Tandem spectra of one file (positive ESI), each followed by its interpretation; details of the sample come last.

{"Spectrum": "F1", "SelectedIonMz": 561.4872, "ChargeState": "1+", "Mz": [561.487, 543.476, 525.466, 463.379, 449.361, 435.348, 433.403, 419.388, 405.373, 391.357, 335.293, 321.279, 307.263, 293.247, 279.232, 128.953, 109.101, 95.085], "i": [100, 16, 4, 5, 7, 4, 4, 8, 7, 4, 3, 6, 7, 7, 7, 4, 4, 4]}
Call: Ion formula C36H65O4+; adduct and structure open. Retention 13.4 min.
Assigned peaks: 95.085: C7H11+; 109.101: C8H13+; 279.232: C18H31O2+; 293.247: C19H33O2+; 307.263: C20H35O2+; 321.279: C21H37O2+; 335.293: C22H39O2+; 391.357: C26H47O2+; 405.373: C27H49O2+; 419.388: C28H51O2+; 433.403: C29H53O2+; 435.348: C27H47O4+; 449.361: C28H49O4+; 463.379: C29H51O4+ loss of C7H14; 525.466: C36H61O2+ loss of 2 H2O; 543.476: C36H63O3+ loss of H2O; 561.487: precursor

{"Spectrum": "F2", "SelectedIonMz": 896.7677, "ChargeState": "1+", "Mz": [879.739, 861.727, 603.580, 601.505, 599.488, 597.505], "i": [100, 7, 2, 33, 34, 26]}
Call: Ion formula C57H102NO6+; adduct and structure open. Retention 26.9 min.
Assigned peaks: 599.488: C38H65NO4+•; 601.505: C38H67NO4+•; 879.739: C57H99O6+ loss of NH3

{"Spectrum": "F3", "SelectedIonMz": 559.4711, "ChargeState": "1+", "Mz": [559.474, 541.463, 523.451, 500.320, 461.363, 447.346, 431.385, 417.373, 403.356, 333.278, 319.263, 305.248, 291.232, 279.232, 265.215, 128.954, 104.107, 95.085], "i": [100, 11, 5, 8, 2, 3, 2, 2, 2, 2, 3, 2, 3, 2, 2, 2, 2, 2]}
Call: Ion formula C36H63O4+; adduct and structure open. Class: Fatty Acyls. Retention 10.2 min.
Assigned peaks: 95.085: C7H11+; 265.215: C17H29O2+; 279.232: C18H31O2+; 291.232: C19H31O2+; 305.248: C20H33O2+; 319.263: C21H35O2+; 333.278: C22H37O2+; 403.356: C27H47O2+; 417.373: C28H49O2+; 447.346: C28H47O4+; 461.363: C29H49O4+ loss of C7H14; 523.451: C36H59O2+ loss of 2 H2O; 541.463: C36H61O3+ loss of H2O; 559.474: precursor

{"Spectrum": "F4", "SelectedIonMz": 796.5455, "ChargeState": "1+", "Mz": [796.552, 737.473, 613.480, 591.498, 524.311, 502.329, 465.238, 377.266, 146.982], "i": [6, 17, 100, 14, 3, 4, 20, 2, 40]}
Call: Lipid PC 34:2;O (C42H80NO9P, [M+Na]+); chains and positions are not fixed. Retention 16.7 min.
Assigned peaks: 146.982: C2H5NaO4P+; 465.238: C23H39NaO6P+; 737.473: C39H71NaO9P+ loss of C3H9N; 796.552: precursor

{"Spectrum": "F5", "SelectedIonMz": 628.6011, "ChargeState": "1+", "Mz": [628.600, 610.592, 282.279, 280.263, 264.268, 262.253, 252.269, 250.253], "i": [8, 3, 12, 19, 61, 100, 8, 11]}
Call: Ion formula C42H78NO2+; adduct and structure open. Retention 23.6 min.
Assigned peaks: 250.253: C17H32N+; 252.269: C17H34N+; 262.253: C18H32N+; 264.268: C18H34N+; 280.263: C18H34NO+; 282.279: C18H36NO+; 628.600: precursor

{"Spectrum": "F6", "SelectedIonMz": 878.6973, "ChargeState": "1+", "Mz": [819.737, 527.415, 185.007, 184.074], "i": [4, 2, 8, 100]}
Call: ether phosphatidylcholine; PC O-44:5; C52H96NO7P; [M+H]+. Retention 23.8 min.
Assigned peaks: 184.074: C5H15NO4P+

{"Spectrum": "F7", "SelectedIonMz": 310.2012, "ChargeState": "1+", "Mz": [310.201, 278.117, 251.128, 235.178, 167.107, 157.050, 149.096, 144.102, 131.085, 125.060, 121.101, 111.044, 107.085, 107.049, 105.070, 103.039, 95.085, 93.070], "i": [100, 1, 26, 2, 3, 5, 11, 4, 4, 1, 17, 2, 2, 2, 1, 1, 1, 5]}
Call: Ion formula probably C17H28NO4+. Retention 2.8 min.
Assigned peaks: 93.070: C7H9+; 103.039: C4H7O3+; 105.070: C8H9+; 107.049: C7H7O+; 107.085: C8H11+; 111.044: C6H7O2+; 121.101: C9H13+; 131.085: C10H11+; 144.102: C7H14NO2+; 149.096: C10H13O+; 157.050: C7H9O4+; 167.107: C10H15O2+; 251.128: C14H19O4+ loss of C3H9N; 310.201: precursor

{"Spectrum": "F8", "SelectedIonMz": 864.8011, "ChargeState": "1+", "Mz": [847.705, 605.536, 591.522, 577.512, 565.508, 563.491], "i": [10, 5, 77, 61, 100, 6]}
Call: Ion formula C54H106NO6+; adduct and structure open. Retention 28.3 min.
Assigned peaks: 591.522: C37H69NO4+•

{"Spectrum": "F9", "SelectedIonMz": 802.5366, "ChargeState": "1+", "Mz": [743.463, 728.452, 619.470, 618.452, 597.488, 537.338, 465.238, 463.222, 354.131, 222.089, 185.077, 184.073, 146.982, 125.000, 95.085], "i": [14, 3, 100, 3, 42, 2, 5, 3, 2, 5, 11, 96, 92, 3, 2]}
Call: Ion formula C44H78NNaO8P+; adduct and structure open. Retention 16.3 min.
Assigned peaks: 146.982: C2H5NaO4P+; 597.488: C39H65O4+; 743.463: C41H69NaO8P+ loss of C3H9N

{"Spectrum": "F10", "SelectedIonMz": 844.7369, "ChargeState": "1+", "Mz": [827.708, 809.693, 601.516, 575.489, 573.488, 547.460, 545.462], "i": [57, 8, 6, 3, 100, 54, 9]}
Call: Ion formula C53H98NO6+; adduct and structure open. Retention 26.7 min.
Assigned peaks: 547.460: C34H61NO4+•; 573.488: C37H65O4+; 601.516: C39H69O4+

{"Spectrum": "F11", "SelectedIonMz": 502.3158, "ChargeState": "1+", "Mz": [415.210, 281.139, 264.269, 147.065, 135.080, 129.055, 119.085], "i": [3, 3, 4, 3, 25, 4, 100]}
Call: Precursor ion composition C29H44NO6+; no structure assigned. Retention 4.1 min.
Assigned peaks: 119.085: C9H11+; 135.080: C9H11O+

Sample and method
Species: Homo sapiens
MS platform: LTQ Velos ETD
Run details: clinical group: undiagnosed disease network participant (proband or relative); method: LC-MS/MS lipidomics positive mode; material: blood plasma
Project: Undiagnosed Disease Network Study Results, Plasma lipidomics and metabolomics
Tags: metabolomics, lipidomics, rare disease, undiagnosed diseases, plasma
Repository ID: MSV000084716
